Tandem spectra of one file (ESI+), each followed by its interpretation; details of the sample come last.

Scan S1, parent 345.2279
[55.0548, 0.58] [C4H7+] [79.0546, 0.26] [C6H7+] [83.0858, 1.00] [C6H11+] [93.0699, 0.23] [C7H9+] [97.1015, 0.53] [C7H13+] [107.0857, 0.24] [C8H11+] [111.0805, 0.44] [C7H11O+] [125.0964, 0.33] [C8H13O+] [217.1434, 0.34] [C11H21O4+] [313.1082, 0.30]
Ion formula C18H33O6+; adduct and structure open. Estimated probability 0.93. It comes off at 3.5 min.

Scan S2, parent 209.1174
[67.0547, 0.28] [C5H7+] [79.0545, 0.47] [C6H7+] [81.0701, 0.40] [C6H9+] [93.0700, 0.79] [C7H9+] [95.0856, 0.91] [C7H11+] [107.0856, 0.67] [C8H11+] [121.0649, 0.27] [C8H9O+ (C4H8O2 lost)] [135.1169, 1.00] [C10H15+ (C2H2O3 lost)] [145.1013, 0.71] [C11H13+ (CH2O2 + H2O lost)] [163.1119, 0.85] [C11H15O+ (CH2O2 lost)]
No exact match. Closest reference: Dihydroactinidiolide, CC1(C)CCCC2(C)OC(=O)C=C12 ([M+H]+ 181.1223), shifted by +27.9949 (+CO). So [M+H]+ of C12H16O3. Treat the relationship as a lead only. It comes off at 3.5 min.

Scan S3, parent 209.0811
[91.0544, 0.17] [C7H7+] [93.0337, 0.30] [C6H5O+] [93.0700, 0.22] [C7H9+] [106.0415, 0.53] [C7H6O+•] [121.0650, 0.69] [C8H9O+ (C3H4O3 lost)] [125.0599, 0.25] [C7H9O2+ (C4H4O2 lost)] [149.0600, 1.00] [C9H9O2+ (C2H4O2 lost)] [153.0912, 0.23] [C9H13O2+ (C2O2 lost)] [177.0548, 0.33] [C10H9O3+ (CH4O lost)] [181.0862, 0.20] [C10H13O3+ (CO lost)]
Ion formula C11H13O4+; adduct and structure open. Estimated probability 1.00. It comes off at 3.5 min.

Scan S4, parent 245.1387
[55.0548, 0.16] [C4H7+] [83.0858, 0.25] [C6H11+] [97.1014, 0.86] [C7H13+] [107.0857, 0.27] [C8H11+] [125.0963, 1.00] [C8H13O+] [135.0807, 0.18] [C9H11O+] [153.0909, 0.23] [C9H13O2+ (C3H8O3 lost)] [171.1019, 0.23] [C9H15O3+ (C3H6O2 lost)] [189.1123, 0.69] [C9H17O4+ (C3H4O lost)] [245.1386, 0.84] [C12H21O5+ precursor]
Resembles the [M+H]+ spectrum of Diethyl 2-methyl-3-oxosuccinate (CCOC(=O)C(=O)C(C)C(=O)OCC, m/z 203.0914); the precursor differs by +C3H6. Ion C12H21O5+, neutral C12H20O5. The formula is firmer than the structure. It comes off at 3.5 min.

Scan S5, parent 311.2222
[99.0443, 0.64] [C5H7O2+] [123.0806, 0.86] [125.0963, 1.00] [C8H13O+] [127.1120, 0.74] [C8H15O+] [155.1066, 0.66] [C9H15O2+] [156.0116, 0.50] [156.0772, 0.72] [189.1275, 0.59] [225.1126, 0.55] [C12H17O4+ (C6H14 lost)] [275.2010, 0.60] [C18H27O2+ (2 H2O lost)]
Ion formula C18H31O4+; adduct and structure open. Estimated probability 1.00. It comes off at 3.4 min.

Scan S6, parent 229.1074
[55.0548, 0.22] [C4H7+] [81.0703, 0.13] [C6H9+] [83.0859, 0.22] [C6H11+] [97.1013, 0.76] [C7H13+] [107.0856, 0.21] [C8H11+] [109.1013, 0.13] [C8H13+] [125.0962, 1.00] [C8H13O+] [153.0911, 0.13] [C9H13O2+ (C2H4O3 lost)] [171.1018, 0.23] [C9H15O3+ (C2H2O2 lost)] [189.1123, 0.58]
Ion formula C11H17O5+; adduct and structure open. Estimated probability 0.97. It comes off at 3.2 min.

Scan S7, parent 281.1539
[107.0493, 1.00] [C7H7O+] [121.0648, 0.07] [C8H9O+] [133.0649, 0.58] [C9H9O+] [145.0650, 0.04] [C10H9O+] [147.0806, 0.35] [C10H11O+] [161.0963, 0.15] [C11H13O+] [181.0497, 0.04] [187.1119, 0.33] [C13H15O+ (C6H6O lost)] [281.1535, 0.08] [C19H21O2+ precursor]
Ion formula C19H21O2+; adduct and structure open. Estimated probability 0.98. It comes off at 3.3 min.

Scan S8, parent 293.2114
[71.0495, 0.58] [C4H7O+] [105.0700, 0.50] [C8H9+] [107.0857, 0.95] [C8H11+] [123.0805, 0.59] [125.0964, 0.47] [C8H13O+] [127.1119, 1.00] [C8H15O+] [155.1069, 0.60] [C9H15O2+] [175.1483, 0.52] [C13H19+] [189.1276, 0.50] [C13H17O+] [193.1589, 0.72] [C13H21O+]
Ion formula C18H29O3+; adduct and structure open. May be an in-source fragment. Estimated probability 1.00. It comes off at 3.4 min.

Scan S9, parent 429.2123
[93.0701, 0.26] [C7H9+] [97.1013, 0.33] [C7H13+] [111.0805, 0.18] [C7H11O+] [121.0653, 0.14] [C8H9O+] [125.0961, 0.42] [C8H13O+] [139.0755, 1.00] [C8H11O2+] [167.0706, 0.52] [C9H11O3+] [189.1121, 0.25] [C9H17O4+] [227.1275, 0.23] [C12H19O4+] [429.2117, 0.34] [C21H33O9+ precursor]
Ion formula C21H33O9+; adduct and structure open. Estimated probability 0.95. It comes off at 3.5 min.

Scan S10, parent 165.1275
[81.0701, 1.00] [C6H9+ (C5H8O lost)] [95.0855, 0.75] [C7H11+ (C4H6O lost)] [105.0699, 0.46] [C8H9+ (C3H8O lost)] [107.0856, 0.64] [C8H11+ (C3H6O lost)] [119.0856, 0.69] [C9H11+ (C2H6O lost)] [123.0806, 0.99] [137.0962, 0.46] [C9H13O+ (C2H4 lost)] [147.0806, 0.75] [147.1169, 0.54] [C11H15+ (H2O lost)] [165.1274, 0.89] [C11H17O+ precursor]
Ion formula C11H17O+; adduct and structure open. Estimated probability 1.00. It comes off at 3.3 min.

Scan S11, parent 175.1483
[69.0702, 0.10] [C5H9+] [81.0701, 0.10] [C6H9+ (C7H10 lost)] [83.0856, 0.08] [C6H11+ (C7H8 lost)] [91.0544, 0.06] [C7H7+ (C6H12 lost)] [93.0701, 0.06] [C7H9+ (C6H10 lost)] [105.0700, 0.19] [C8H9+ (C5H10 lost)] [119.0857, 0.63] [C9H11+ (C4H8 lost)] [133.1013, 0.66] [C10H13+ (C3H6 lost)] [147.1172, 0.09] [C11H15+ (C2H4 lost)] [175.1484, 1.00] [C13H19+ precursor]
Ion formula C13H19+; adduct and structure open. Estimated probability 1.00. It comes off at 3.4 min.
Candidates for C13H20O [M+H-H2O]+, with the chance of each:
2,5,5-trimethyl-1,3,6,7-tetrahydronaphthalen-2-ol, CC1(O)CC=C2C(=CCCC2(C)C)C1: 0.12
CC1=CC2=CC(O)CC(C)(C)C2CC1 (in silico): 0.03
none of these: 0.85

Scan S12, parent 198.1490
[86.0602, 0.62] [C4H8NO+] [95.0857, 0.07] [C7H11+] [98.0602, 0.11] [C5H8NO+] [100.0760, 0.03] [C5H10NO+ (C6H10O lost)] [198.1491, 1.00] [C11H20NO2+ precursor]
Ion formula C11H20NO2+; adduct and structure open. Estimated probability 1.00. It comes off at 3.5 min.

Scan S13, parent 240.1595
[84.0447, 0.09] [C4H6NO+] [86.0602, 0.16] [C4H8NO+] [87.0443, 0.16] [C4H7O2+] [98.0602, 0.05] [C5H8NO+] [137.0962, 0.05] [C9H13O+] [154.1228, 0.66] [C9H16NO+ (C4H6O2 lost)] [166.0861, 0.10] [C9H12NO2+ (C4H10O lost)] [194.1541, 0.30] [C12H20NO+ (CH2O2 lost)] [222.1492, 1.00] [C13H20NO2+ (H2O lost)] [240.1597, 0.53] [C13H22NO3+ precursor]
C13H22NO3+; most likely C13H21NO3 as [M+H]+. No structure assigned. Estimated probability 0.79. It comes off at 3.2 min.

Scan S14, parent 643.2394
[167.0705, 1.00] [C9H11O3+] [173.0596, 0.17] [C11H9O2+] [181.0499, 0.25] [C9H9O4+] [191.0710, 0.08] [C11H11O3+] [205.0866, 0.08] [C12H13O3+] [233.0815, 0.13] [C13H13O4+] [235.0970, 0.08] [C13H15O4+] [357.1317, 0.04] [387.1437, 0.09] [C21H23O7+] [417.1548, 0.30] [C22H25O8+]
C33H39O13+; most likely C33H38O13 as [M+H]+. No structure assigned. Estimated probability 0.91. It comes off at 3.2 min.

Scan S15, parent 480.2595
[85.0287, 0.08] [C4H5O2+] [107.0493, 1.00] [C7H7O+] [133.0652, 0.06] [C9H9O+] [147.0802, 0.08] [C10H11O+] [189.1276, 0.21] [C13H17O+] [283.1696, 0.50] [C19H23O2+]
2-[1,7-bis(4-hydroxyphenyl)heptan-3-yloxy]-6-(hydroxymethyl)oxane-3,4,5-triol, C25H34O8, [M+NH4]+, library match (level 2). SMILES c1cc(O)ccc1CCCCC(CCc1ccc(O)cc1)OC1OC(CO)C(O)C(O)C1O Isomers are not excluded. It comes off at 3.5 min.

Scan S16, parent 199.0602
[93.0700, 0.05] [95.0493, 0.27] [C6H7O+] [121.1013, 0.05] [123.0442, 0.17] [C7H7O2+ (C2H4O3 lost)] [140.0470, 1.00] [C7H8O3+•] [155.0705, 0.23] [C8H11O3+ (CO2 lost)] [163.1119, 0.05] [181.0495, 0.05] [C9H9O4+ (H2O lost)]
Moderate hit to Syringic acid, COc1cc(C(=O)O)cc(OC)c1O; C9H10O5 as [M+H]+. The formula is firmer than the structure. It comes off at 3.3 min.

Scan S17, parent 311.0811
[68.0499, 0.03] [92.0496, 0.11] [C6H6N+ (*c1ccc(N)cc1)] [108.0445, 0.26] [C6H6NO+] [155.0691, 0.04] [156.0116, 0.56] [C6H6NO2S+ (*S(=O)(=O)c1ccc(N)cc1)] [156.0770, 0.67] [C6H10N3O2+ (*Nc1cc(OC)nc(OC)n1)] [218.0234, 0.11] [C6H8N3O4S+ (*S(=O)(=O)Nc1cc(OC)nc(OC)n1)] [236.0338, 0.03] [245.1036, 0.15] [C12H13N4O2+ (H2O2S lost)] [311.0812, 1.00] [C12H15N4O4S+ precursor]
Putatively Sulfadimethoxine (C12H14N4O4S, [M+H]+): c1(NS(=O)(=O)c2ccc(N)cc2)cc(OC)nc(OC)n1. It comes off at 3.3 min.

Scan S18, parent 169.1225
[55.0548, 0.19] [C4H7+] [67.0547, 0.25] [C5H7+] [71.0495, 0.18] [C4H7O+ (C6H10O lost)] [81.0702, 1.00] [C6H9+ (C4H8O2 lost)] [83.0858, 0.28] [C6H11+ (C4H6O2 lost)] [93.0700, 0.22] [C7H9+ (C3H8O2 lost)] [95.0856, 0.16] [C7H11+ (C3H6O2 lost)] [111.0442, 0.24] [C6H7O2+ (C4H10 lost)] [123.1169, 0.46] [C9H15+ (CH2O2 lost)] [133.1013, 0.14] [C10H13+ (2 H2O lost)]
Ion formula C10H17O2+; adduct and structure open. Estimated probability 1.00. It comes off at 3.4 min.

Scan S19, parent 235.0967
[107.0855, 0.11] [C8H11+] [117.0701, 0.24] [C9H9+] [145.0650, 0.78] [C10H9O+ (C3H6O3 lost)] [147.0808, 0.09] [C10H11O+ (C3H4O3 lost)] [173.0600, 1.00] [C11H9O2+ (C2H6O2 lost)] [190.0627, 0.39] [C11H10O3+•] [203.0704, 0.13] [C12H11O3+ (CH4O lost)] [205.0862, 0.26] [C12H13O3+ (CH2O lost)] [217.0864, 0.54] [C13H13O3+ (H2O lost)] [217.1225, 0.08]
C13H15O4+; most likely C13H14O4 as [M+H]+. No structure assigned. Estimated probability 0.75. It comes off at 3.4 min.

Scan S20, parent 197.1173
[67.0547, 0.32] [C5H7+] [81.0702, 0.36] [C6H9+] [91.0544, 0.29] [C7H7+] [95.0857, 0.26] [C7H11+] [105.0700, 0.55] [C8H9+ (C3H8O3 lost)] [107.0857, 0.35] [C8H11+ (C3H6O3 lost)] [109.1014, 0.70] [C8H13+ (C3H4O3 lost)] [123.0806, 1.00] [133.1013, 0.58] [C10H13+ (CH2O2 + H2O lost)] [151.0756, 0.65] [C9H11O2+ (C2H6O lost)]
Ion formula C11H17O3+; adduct and structure open. Estimated probability 1.00. It comes off at 3.6 min.

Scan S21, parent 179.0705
[55.0185, 0.18] [C3H3O+] [91.0544, 0.26] [C7H7+ (C3H4O3 lost)] [105.0702, 0.27] [C8H9+ (C2H2O3 lost)] [119.0493, 0.49] [C8H7O+ (C2H4O2 lost)] [119.0857, 0.19] [133.1013, 0.40] [147.0443, 1.00] [C9H7O2+ (CH4O lost)] [161.0599, 0.43] [C10H9O2+ (H2O lost)] [161.0960, 0.17] [179.0708, 0.48] [C10H11O3+ precursor]
Ion formula C10H11O3+; adduct and structure open. May be an in-source fragment. Estimated probability 1.00. It comes off at 3.6 min.

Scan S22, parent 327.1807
[111.0807, 0.22] [C7H11O+] [123.0804, 0.47] [165.0913, 0.26] [C10H13O2+] [183.1018, 1.00] [C10H15O3+] [267.1596, 0.36] [C15H23O4+ (C2H4O2 lost)] [273.1490, 0.49] [C17H21O3+ (3 H2O lost)] [291.1597, 0.30] [C17H23O4+ (2 H2O lost)] [291.1962, 0.22] [309.1714, 0.36] [327.1813, 0.25] [C17H27O6+ precursor]
Ion formula C17H27O6+; adduct and structure open. Estimated probability 0.94. It comes off at 3.5 min.

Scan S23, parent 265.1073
[85.0650, 0.24] [C5H9O+] [99.0440, 0.25] [C5H7O2+] [145.0651, 0.57] [C10H9O+] [165.0912, 0.83] [C10H13O2+] [173.0599, 1.00] [C11H9O2+ (C3H8O3 lost)] [180.0787, 0.30] [C10H12O3+•] [190.0622, 0.29] [C11H10O3+•] [205.0863, 0.79] [C12H13O3+ (C2H4O2 lost)] [217.0864, 0.56] [C13H13O3+ (CH4O2 lost)] [247.1334, 0.38]
Ion formula C14H17O5+; adduct and structure open. Estimated probability 0.98. It comes off at 3.3 min.

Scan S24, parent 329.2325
[107.0855, 0.41] [C8H11+] [123.0806, 0.86] [127.1119, 1.00] [C8H15O+] [155.1068, 0.62] [C9H15O2+] [189.1275, 0.91] [193.1592, 0.62] [C13H21O+] [211.1695, 0.67] [C13H23O2+] [275.2008, 0.79] [C18H27O2+ (3 H2O lost)] [293.2119, 0.48] [C18H29O3+ (2 H2O lost)] [311.2222, 0.42] [C18H31O4+ (H2O lost)]
Ion formula C18H33O5+; adduct and structure open. Estimated probability 0.99. It comes off at 3.4 min.

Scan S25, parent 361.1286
[59.0497, 0.44] [C3H7O+] [167.0708, 1.00] [C9H11O3+] [175.0395, 0.33] [C10H7O3+] [179.0705, 0.80] [C10H11O3+] [181.0499, 0.81] [C9H9O4+] [207.0656, 0.34] [C11H11O4+] [301.1077, 0.35] [C17H17O5+ (C2H4O2 lost)] [329.1018, 0.59] [C18H17O6+ (CH4O lost)] [343.1184, 0.49] [C19H19O6+ (H2O lost)] [361.1238, 0.36]
Ion formula C19H21O7+; adduct and structure open. Estimated probability 1.00. It comes off at 3.3 min.

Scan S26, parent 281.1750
[71.0495, 0.22] [C4H7O+] [127.1119, 1.00] [C8H15O+] [155.1068, 0.56] [C9H15O2+] [159.0808, 0.23] [177.0913, 0.52] [C11H13O2+] [195.1018, 0.26] [C11H15O3+ (C5H10O lost)] [221.1540, 0.23] [C14H21O2+ (C2H4O2 lost)] [245.1540, 0.43] [C16H21O2+ (2 H2O lost)] [263.1644, 0.27] [C16H23O3+ (H2O lost)] [281.1763, 0.17] [C16H25O4+ precursor]
Ion formula C16H25O4+; adduct and structure open. Estimated probability 0.99. It comes off at 3.5 min.

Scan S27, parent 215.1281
[79.0545, 0.06] [C6H7+] [81.0702, 0.11] [C6H9+] [95.0857, 0.18] [C7H11+] [105.0701, 0.20] [C8H9+] [123.0806, 0.91] [133.0651, 0.07] [C9H9O+ (C2H10O3 lost)] [133.1014, 0.06] [C10H13+ (CH6O4 lost)] [141.0912, 0.06] [C8H13O2+ (C3H6O2 lost)] [151.0756, 1.00] [C9H11O2+ (C2H8O2 lost)] [197.1174, 0.08] [C11H17O3+ (H2O lost)]
Ion formula C11H19O4+; adduct and structure open. May be an in-source fragment. Estimated probability 1.00. It comes off at 3.6 min.

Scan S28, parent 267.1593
[99.0443, 0.67] [C5H7O2+] [109.0650, 0.51] [C7H9O+] [119.0858, 0.47] [C9H11+] [121.1014, 0.66] [C9H13+] [123.0805, 0.48] [127.1118, 0.56] [C8H15O+] [183.1018, 1.00] [C10H15O3+ (C5H8O lost)] [191.1073, 0.48] [C12H15O2+ (C3H8O2 lost)] [209.1175, 0.61] [C12H17O3+ (C3H6O lost)] [249.1492, 0.70] [C15H21O3+ (H2O lost)]
Ion formula C15H23O4+; adduct and structure open. Estimated probability 0.99. It comes off at 3.4 min.

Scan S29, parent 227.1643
[93.0701, 0.63] [C7H9+] [95.0493, 0.89] [C6H7O+] [107.0857, 0.55] [C8H11+] [109.1013, 1.00] [C8H13+] [121.1013, 0.64] [C9H13+] [123.0806, 0.76] [127.0756, 0.65] [C7H11O2+] [151.1119, 0.58] [C10H15O+ (C3H8O2 lost)] [167.0704, 0.53] [209.1539, 0.59] [C13H21O2+ (H2O lost)]
C13H23O3+; most likely C13H22O3 as [M+H]+. No structure assigned. Estimated probability 0.94. It comes off at 3.3 min.

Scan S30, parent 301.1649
[86.0237, 0.23] [95.0857, 0.18] [C7H11+] [135.1170, 0.32] [C10H15+] [145.1013, 0.15] [C11H13+] [155.0818, 0.25] [163.1119, 0.56] [C11H15O+] [181.1229, 0.15] [C11H17O2+] [227.1280, 1.00] [C12H19O4+ (C3H6O2 lost)] [266.1476, 0.17] [283.1548, 0.31] [C15H23O5+ (H2O lost)]
C15H25O6+; most likely C15H24O6 as [M+H]+. No structure assigned. Estimated probability 0.75. It comes off at 3.3 min.

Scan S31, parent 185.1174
[55.0548, 0.35] [C4H7+] [69.0703, 1.00] [C5H9+] [79.0546, 0.33] [C6H7+] [81.0702, 0.63] [C6H9+] [93.0700, 0.75] [C7H9+ (C3H8O3 lost)] [95.0857, 0.37] [C7H11+ (C3H6O3 lost)] [97.0651, 0.42] [C6H9O+ (C4H8O2 lost)] [97.1013, 0.57] [C7H13+ (C3H4O3 lost)] [121.1013, 0.90] [C9H13+ (CH2O2 + H2O lost)] [139.1118, 0.43] [C9H15O+ (CH2O2 lost)]
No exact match. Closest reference: Allyl hexanoate, C=CCOC(=O)CCCCC ([M+H]+ 157.1223), shifted by +27.9949 (+CO). Formula C10H16O3, [M+H]+. The scaffold is a hypothesis. It comes off at 3.4 min.

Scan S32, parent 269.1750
[119.0856, 0.17] [C9H11+] [123.0805, 0.42] [127.1120, 0.25] [C8H15O+] [137.0964, 0.23] [C9H13O+] [155.1068, 0.14] [C9H15O2+] [165.0912, 0.16] [C10H13O2+] [183.1018, 1.00] [C10H15O3+ (C5H10O lost)] [233.1541, 0.44] [C15H21O2+ (2 H2O lost)] [251.1649, 0.17] [C15H23O3+ (H2O lost)] [269.1762, 0.18] [C15H25O4+ precursor]
Ion formula C15H25O4+; adduct and structure open. Estimated probability 1.00. It comes off at 3.3 min.

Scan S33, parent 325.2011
[95.0494, 0.43] [C6H7O+] [99.0441, 1.00] [C5H7O2+] [107.0857, 0.42] [C8H11+] [109.0650, 0.46] [C7H9O+] [125.0961, 0.42] [C8H13O+] [161.0963, 0.44] [C11H13O+] [181.0499, 0.85] [C9H9O4+] [289.1796, 0.52] [C18H25O3+ (2 H2O lost)] [307.1913, 0.57] [C18H27O4+ (H2O lost)] [325.1997, 0.77] [C18H29O5+ precursor]
Tentative composition C18H29O5+. Estimated probability 0.88. It comes off at 3.3 min.

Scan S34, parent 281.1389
[95.0493, 0.48] [C6H7O+] [123.0806, 0.21] [127.1119, 0.38] [C8H15O+] [137.0598, 0.24] [C8H9O2+] [155.1070, 0.20] [C9H15O2+] [165.0914, 0.29] [C10H13O2+] [177.0912, 0.21] [C11H13O2+] [203.1066, 0.21] [C13H15O2+ (C2H6O3 lost)] [221.1177, 1.00] [C13H17O3+ (C2H4O2 lost)] [263.1284, 0.22] [C15H19O4+ (H2O lost)]
C15H21O5+; most likely C15H20O5 as [M+H]+. No structure assigned. Estimated probability 0.75. It comes off at 3.4 min.
Candidates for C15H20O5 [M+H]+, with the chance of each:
Phaseic acid, CC(C=CC1(O)C2(C)COC1(C)CC(=O)C2)=CC(=O)O: 0.31
none of these: 0.69

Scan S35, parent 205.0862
[115.0544, 0.12] [C9H7+ (C3H6O3 lost)] [117.0700, 0.40] [C9H9+ (C3H4O3 lost)] [145.0650, 1.00] [C10H9O+ (C2H4O2 lost)] [155.0605, 0.10] [161.0599, 0.06] [C10H9O2+ (C2H4O lost)] [163.1119, 0.08] [173.0600, 0.76] [C11H9O2+ (CH4O lost)] [190.0626, 0.29] [205.0863, 0.14] [C12H13O3+ precursor]
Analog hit: Sinapyl alcohol | COc1cc(C=CCO)cc(OC)c1O | [M+H-H2O]+ | delta +12.0000 | +C. Ion formula C12H13O3+. The link is tentative. It comes off at 3.4 min.

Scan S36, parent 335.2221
[85.0649, 0.61] [C5H9O+] [95.0857, 0.57] [C7H11+] [107.0857, 0.68] [C8H11+] [109.0650, 0.68] [C7H9O+] [123.0806, 0.83] [125.0963, 1.00] [C8H13O+] [133.1015, 0.58] [C10H13+] [299.2015, 0.56] [C20H27O2+ (2 H2O lost)] [317.2090, 0.70] [335.2216, 0.97] [C20H31O4+ precursor]
Ion formula C20H31O4+; adduct and structure open. Estimated probability 1.00. It comes off at 3.4 min.

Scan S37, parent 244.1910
[71.0495, 0.26] [C4H7O+] [90.0551, 0.15] [95.0859, 0.12] [C7H11+] [119.0857, 0.46] [C9H11+] [121.1016, 0.12] [C9H13+] [133.1014, 0.30] [C10H13+] [151.1120, 0.33] [C10H15O+ (C3H11NO2 lost)] [173.1327, 0.39] [C13H17+ (H9NO3 lost)] [191.1431, 0.30] [C13H19O+ (2 H2O + NH3 lost)] [209.1539, 1.00] [C13H21O2+ (H2O + NH3 lost)]
C13H26NO3+; most likely C13H22O3 as [M+NH4]+. No structure assigned. Estimated probability 0.98. It comes off at 3.2 min.

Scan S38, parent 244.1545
[85.0286, 0.05] [C4H5O2+] [90.0551, 0.13] [C3H8NO2+] [93.0701, 0.08] [C7H9+] [95.0856, 0.34] [C7H11+] [109.1014, 0.17] [C8H13+] [119.0857, 0.14] [C9H11+] [137.0963, 0.21] [C9H13O+] [155.1068, 1.00] [C9H15O2+ (C3H7NO2 lost)]
Ion formula C12H22NO4+; adduct and structure open. Estimated probability 1.00. It comes off at 3.3 min.

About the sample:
Source: Homo sapiens
Mass spectrometer: Q Exactive
This injection: material: skin swab
Study: Pharm vs Control Skin study
